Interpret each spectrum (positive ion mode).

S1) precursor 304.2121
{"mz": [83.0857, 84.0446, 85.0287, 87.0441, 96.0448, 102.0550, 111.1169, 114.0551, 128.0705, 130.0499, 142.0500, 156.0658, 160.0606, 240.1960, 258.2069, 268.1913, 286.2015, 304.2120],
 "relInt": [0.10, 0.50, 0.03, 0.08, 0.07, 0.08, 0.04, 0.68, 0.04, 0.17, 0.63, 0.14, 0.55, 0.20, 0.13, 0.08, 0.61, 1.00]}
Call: Ion C15H30NO5+, likely [M+H]+ of C15H29NO5; structure open. Confidence 1.00. RT 354 s.
Possible structures for C15H29NO5 [M+H]+ (probability): 12% CCCCCCCC(O)CCNC(CCC(=O)O)C(=O)O (in silico); 9% CCCCCCCCC(O)CNC(CCC(=O)O)C(=O)O (in silico); 79% something else
Assigned peaks: 83.0857 = C6H11+; 84.0446 = C4H6NO+; 85.0287 = C4H5O2+; 87.0441 = C4H7O2+; 96.0448 = C5H6NO+; 102.0550 = C4H8NO2+; 111.1169 = C8H15+ (C7H15NO5 lost); 114.0551 = C5H8NO2+ (C10H22O3 lost); 128.0705 = C6H10NO2+ (C9H20O3 lost); 156.0658 = C7H10NO3+ (C8H20O2 lost); 160.0606 = C6H10NO4+ (C9H20O lost); 240.1960 = C14H26NO2+ (CH2O2 + H2O lost); 258.2069 = C14H28NO3+ (CH2O2 lost); 268.1913 = C15H26NO3+ (2 H2O lost); 286.2015 = C15H28NO4+ (H2O lost); 304.2120 = precursor

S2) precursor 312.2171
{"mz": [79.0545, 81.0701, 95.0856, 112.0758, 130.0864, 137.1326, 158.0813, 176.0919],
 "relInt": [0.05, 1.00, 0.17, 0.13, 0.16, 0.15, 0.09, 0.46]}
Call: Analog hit: N-geranyl-L-glutamic acid | CC(C)=CCCC(C)=CC[NH2+]C(CCC(=O)O)C(=O)O | [M]+ | delta +28.0313 | +C2H4. Ion formula C17H30NO4+. RT 361 s.
Assigned peaks: 79.0545 = C6H7+; 81.0701 = C6H9+; 95.0856 = C7H11+; 112.0758 = C6H10NO+; 130.0864 = C6H12NO2+ (C11H18O2 lost); 137.1326 = C10H17+ (C7H13NO4 lost); 158.0813 = C7H12NO3+ (C10H18O lost); 176.0919 = C7H14NO4+ (C10H16 lost)

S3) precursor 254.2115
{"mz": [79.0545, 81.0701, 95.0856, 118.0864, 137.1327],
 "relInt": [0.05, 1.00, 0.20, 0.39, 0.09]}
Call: Ion formula C15H28NO2+; adduct and structure open. Confidence 1.00. RT 363 s.
Assigned peaks: 79.0545 = C6H7+ (C9H21NO2 lost); 81.0701 = C6H9+ (C9H19NO2 lost); 95.0856 = C7H11+ (C8H17NO2 lost); 118.0864 = C5H12NO2+ (C10H16 lost); 137.1327 = C10H17+ (C5H11NO2 lost)

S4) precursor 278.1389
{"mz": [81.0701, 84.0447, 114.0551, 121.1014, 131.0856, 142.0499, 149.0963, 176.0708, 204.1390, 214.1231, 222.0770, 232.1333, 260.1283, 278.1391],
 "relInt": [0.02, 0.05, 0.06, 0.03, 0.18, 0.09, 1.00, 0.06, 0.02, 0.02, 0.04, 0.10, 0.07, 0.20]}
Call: Ion formula C15H20NO4+; adduct and structure open. Confidence 1.00. RT 363 s.
Assigned peaks: 84.0447 = C4H6NO+ (C11H14O3 lost); 114.0551 = C5H8NO2+ (C10H12O2 lost); 131.0856 = C10H11+ (C5H9NO4 lost); 149.0963 = C10H13O+ (C5H7NO3 lost); 176.0708 = C10H10NO2+ (C5H10O2 lost); 222.0770 = C11H12NO4+ (C4H8 lost); 232.1333 = C14H18NO2+ (CH2O2 lost); 260.1283 = C15H18NO3+ (H2O lost); 278.1391 = precursor

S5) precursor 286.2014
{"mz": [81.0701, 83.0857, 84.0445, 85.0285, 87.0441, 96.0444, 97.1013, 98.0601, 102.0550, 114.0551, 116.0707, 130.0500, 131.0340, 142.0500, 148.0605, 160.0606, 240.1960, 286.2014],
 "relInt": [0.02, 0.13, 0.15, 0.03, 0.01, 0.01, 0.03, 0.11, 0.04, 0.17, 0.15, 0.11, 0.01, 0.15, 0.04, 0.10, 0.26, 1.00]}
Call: Ion formula C15H28NO4+; adduct and structure open. Likely class: Carboxylic acids and derivatives. Confidence 1.00. Possibly an in-source product of S1. RT 358 s.
Assigned peaks: 81.0701 = C6H9+; 83.0857 = C6H11+; 84.0445 = C4H6NO+; 85.0285 = C4H5O2+; 87.0441 = C4H7O2+ (C11H21NO2 lost); 96.0444 = C5H6NO+ (C10H22O3 lost); 97.1013 = C7H13+ (C8H15NO4 lost); 98.0601 = C5H8NO+ (C10H20O3 lost); 102.0550 = C4H8NO2+ (C11H20O2 lost); 114.0551 = C5H8NO2+ (C10H20O2 lost); 116.0707 = C5H10NO2+ (C10H18O2 lost); 148.0605 = C5H10NO4+ (C10H18 lost); 160.0606 = C6H10NO4+ (C9H18 lost); 240.1960 = C14H26NO2+ (CH2O2 lost); 286.2014 = precursor

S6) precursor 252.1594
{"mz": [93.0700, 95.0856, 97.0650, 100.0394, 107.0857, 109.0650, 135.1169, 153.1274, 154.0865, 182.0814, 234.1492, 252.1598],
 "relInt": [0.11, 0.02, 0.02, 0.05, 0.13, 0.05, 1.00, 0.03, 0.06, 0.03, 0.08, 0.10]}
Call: Ion formula C14H22NO3+; adduct and structure open. Confidence 0.99. RT 364 s.
Assigned peaks: 93.0700 = C7H9+ (C7H13NO3 lost); 100.0394 = C4H6NO2+ (C10H16O lost); 107.0857 = C8H11+ (C6H11NO3 lost); 109.0650 = C7H9O+ (C7H13NO2 lost); 135.1169 = C10H15+ (C4H7NO3 lost); 154.0865 = C8H12NO2+ (C6H10O lost); 234.1492 = C14H20NO2+ (H2O lost); 252.1598 = precursor

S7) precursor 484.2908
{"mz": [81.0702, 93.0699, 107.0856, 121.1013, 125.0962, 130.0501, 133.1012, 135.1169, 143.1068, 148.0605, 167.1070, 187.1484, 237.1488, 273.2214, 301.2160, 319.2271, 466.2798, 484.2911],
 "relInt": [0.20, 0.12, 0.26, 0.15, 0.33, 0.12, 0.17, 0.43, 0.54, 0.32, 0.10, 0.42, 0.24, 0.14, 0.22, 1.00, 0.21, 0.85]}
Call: Ion formula C25H42NO8+; adduct and structure open. Confidence 0.99. RT 352 s.
Assigned peaks: 81.0702 = C6H9+; 93.0699 = C7H9+; 107.0856 = C8H11+; 121.1013 = C9H13+; 125.0962 = C8H13O+; 133.1012 = C10H13+; 135.1169 = C10H15+; 143.1068 = C8H15O2+; 148.0605 = C5H10NO4+; 167.1070 = C10H15O2+; 187.1484 = C14H19+; 237.1488 = C14H21O3+; 273.2214 = C19H29O+; 301.2160 = C20H29O2+ (C5H13NO6 lost); 319.2271 = C20H31O3+ (C5H11NO5 lost); 466.2798 = C25H40NO7+ (H2O lost); 484.2911 = precursor

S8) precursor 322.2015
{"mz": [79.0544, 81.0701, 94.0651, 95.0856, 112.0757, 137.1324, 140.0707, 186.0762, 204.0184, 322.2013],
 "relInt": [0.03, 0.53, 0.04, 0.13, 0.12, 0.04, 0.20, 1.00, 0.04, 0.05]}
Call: Ion formula C18H28NO4+; adduct and structure open. Confidence 0.97. RT 352 s.
Assigned peaks: 81.0701 = C6H9+; 94.0651 = C6H8N+; 95.0856 = C7H11+; 112.0757 = C6H10NO+; 140.0707 = C7H10NO2+ (C11H18O2 lost); 186.0762 = C8H12NO4+ (C10H16 lost); 322.2013 = precursor

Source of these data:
Acquired on: Q Exactive
This injection: method: Q Exactive LC-MS; run type: standard; material: L-NGG
Data set: 220420 PlumesBlooms EnvMetabOrbi
Accession: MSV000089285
